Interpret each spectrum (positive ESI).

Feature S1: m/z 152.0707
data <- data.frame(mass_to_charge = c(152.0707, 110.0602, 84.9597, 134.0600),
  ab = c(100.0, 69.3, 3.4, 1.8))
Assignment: Composition C8H10NO2+; not identified further. RT = 239 s Collision energy 32.

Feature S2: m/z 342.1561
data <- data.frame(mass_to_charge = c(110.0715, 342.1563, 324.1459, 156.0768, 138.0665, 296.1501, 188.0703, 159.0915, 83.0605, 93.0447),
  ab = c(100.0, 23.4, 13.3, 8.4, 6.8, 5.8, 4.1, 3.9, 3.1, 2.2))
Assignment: Main product ions: 324.1459 C17H18N5O2+, 156.0768 C6H10N3O2+, 110.0715 C5H8N3+. Neutral formula C17H19N5O3 ([M+H]+); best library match His Trp from METLIN, SMILES NC(Cc1c[nH]cn1)C(=O)NC(Cc1c[nH]c2ccccc12)C(=O)O. Compound class: Organic acids and derivatives / Carboxylic acids and derivatives. RT = 204 s Collision energy 32.

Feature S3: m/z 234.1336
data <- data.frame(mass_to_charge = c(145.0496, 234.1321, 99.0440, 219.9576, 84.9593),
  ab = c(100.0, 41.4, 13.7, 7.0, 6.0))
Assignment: Peaks explained: 145.0496 C6H9O4+, 99.0440 C5H7O2+. Composition C10H20NO5+; not identified further. RT = 208 s Collision energy 32.

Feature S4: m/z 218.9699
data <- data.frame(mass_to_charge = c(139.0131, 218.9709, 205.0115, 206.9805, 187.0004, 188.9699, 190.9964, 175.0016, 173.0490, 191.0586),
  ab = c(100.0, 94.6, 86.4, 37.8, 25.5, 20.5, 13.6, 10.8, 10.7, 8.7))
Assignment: Unassigned. RT = 247 s Collision energy 32.

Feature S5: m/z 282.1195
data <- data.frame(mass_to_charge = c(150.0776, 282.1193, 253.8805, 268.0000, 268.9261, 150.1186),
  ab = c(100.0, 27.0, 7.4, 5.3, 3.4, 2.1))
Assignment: Composition C11H16N5O4+; not identified further. Class: Purine nucleosides. RT = 234 s Collision energy 32.

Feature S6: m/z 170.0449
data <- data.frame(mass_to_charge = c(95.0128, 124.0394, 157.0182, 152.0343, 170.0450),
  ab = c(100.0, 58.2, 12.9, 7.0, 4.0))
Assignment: Main product ions: 124.0394 C6H6NO2+, 95.0128 C5H3O2+. [M+H]+ of C7H7NO4: N-(2-furoyl)glycine, O=C(O)CNC(=O)c1ccco1. RT = 221 s Collision energy 32.
Candidates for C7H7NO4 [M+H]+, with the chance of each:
  N-(2-furoyl)glycine, O=C(O)CNC(=O)c1ccco1, p=0.94
  something else, p=0.06

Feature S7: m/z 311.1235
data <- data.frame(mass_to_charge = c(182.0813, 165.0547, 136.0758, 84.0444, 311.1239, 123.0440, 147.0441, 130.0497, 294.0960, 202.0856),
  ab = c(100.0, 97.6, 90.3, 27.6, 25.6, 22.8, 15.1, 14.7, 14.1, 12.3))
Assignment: Main product ions: 182.0813 C9H12NO3+, 165.0547 C9H9O3+. C14H18N2O6, seen as [M+H]+. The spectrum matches Glutamyltyrosine, O=C(O)C(N)CCC(O)=NC(Cc1ccc(O)cc1)C(=O)O (MSI level 2). RT = 226 s Collision energy 32.

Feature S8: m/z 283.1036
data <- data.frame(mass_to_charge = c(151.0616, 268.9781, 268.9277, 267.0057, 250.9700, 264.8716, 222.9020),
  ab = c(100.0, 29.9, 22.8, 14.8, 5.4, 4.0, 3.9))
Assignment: C11H15N4O5+; most likely C11H14N4O5 as [M+H]+. No structure assigned. This ion alone may not settle the call. RT = 219 s Collision energy 32.

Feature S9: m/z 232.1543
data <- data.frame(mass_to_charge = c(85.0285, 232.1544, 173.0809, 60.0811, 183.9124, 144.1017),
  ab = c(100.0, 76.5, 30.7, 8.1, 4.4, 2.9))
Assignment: Fragment formulas: 173.0809 C8H13O4+, 85.0285 C4H5O2+, 60.0811 C3H10N+. [M+H]+ of CAR 4:0, C11H21NO4 (rule-based lipid annotation). RT = 219 s Collision energy 32.

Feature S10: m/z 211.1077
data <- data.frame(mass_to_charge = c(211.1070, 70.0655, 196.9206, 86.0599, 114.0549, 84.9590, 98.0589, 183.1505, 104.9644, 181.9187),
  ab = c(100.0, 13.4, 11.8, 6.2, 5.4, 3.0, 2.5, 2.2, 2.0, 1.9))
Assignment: Assigned ions: 114.0549 C5H8NO2+, 86.0599 C4H8NO+, 70.0655 C4H8N+. Composition C10H15N2O3+; not identified further. Class: Carboxylic acids and derivatives. RT = 225 s Collision energy 32.
Candidates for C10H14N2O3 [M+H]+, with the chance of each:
  Cyclic-Pro-hyp, O=C1C2CC(O)CN2C(=O)C2CCCN12, p=0.43
  something else, p=0.57

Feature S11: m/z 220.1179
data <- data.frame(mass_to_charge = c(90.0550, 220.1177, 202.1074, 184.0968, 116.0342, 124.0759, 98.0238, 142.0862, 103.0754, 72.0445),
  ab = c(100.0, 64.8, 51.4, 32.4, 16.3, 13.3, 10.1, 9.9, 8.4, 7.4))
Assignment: Losses: H2O (water) to 202.1074. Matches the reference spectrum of pantothenic acid. Formula C9H17NO5, ion [M+H]+, structure CC(C)(CO)C(O)C(=O)NCCC(=O)O. (Organooxygen compounds). RT = 251 s Collision energy 32.

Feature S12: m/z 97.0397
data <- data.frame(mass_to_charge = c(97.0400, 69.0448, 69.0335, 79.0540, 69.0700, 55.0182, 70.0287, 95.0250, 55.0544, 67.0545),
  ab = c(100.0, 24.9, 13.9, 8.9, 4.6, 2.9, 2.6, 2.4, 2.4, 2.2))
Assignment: Assigned ions: 70.0287 C3H4NO+, 69.0448 C3H5N2+, 55.0182 C3H3O+. C4H5N2O+; most likely C4H4N2O as [M+H]+. No structure assigned. RT = 230 s Collision energy 32.
Candidates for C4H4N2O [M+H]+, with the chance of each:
  1H-imidazole-5-carbaldehyde, O=Cc1cnc[nH]1, p=0.46
  something else, p=0.54

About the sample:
Organism: Homo sapiens
Acquired on: Thermo Q Exactive HF-X Orbitrap
Study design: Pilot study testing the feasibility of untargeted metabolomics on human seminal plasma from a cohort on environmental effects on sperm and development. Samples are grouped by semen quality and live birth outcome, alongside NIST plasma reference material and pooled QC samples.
Sample metadata: run type: standard; material: NIST SRM 1950 blood plasma; chromatography: Reversed phase; Acquity UPLC HSS T3 C18 (100 x 2.1mm, 1.8um)
Study: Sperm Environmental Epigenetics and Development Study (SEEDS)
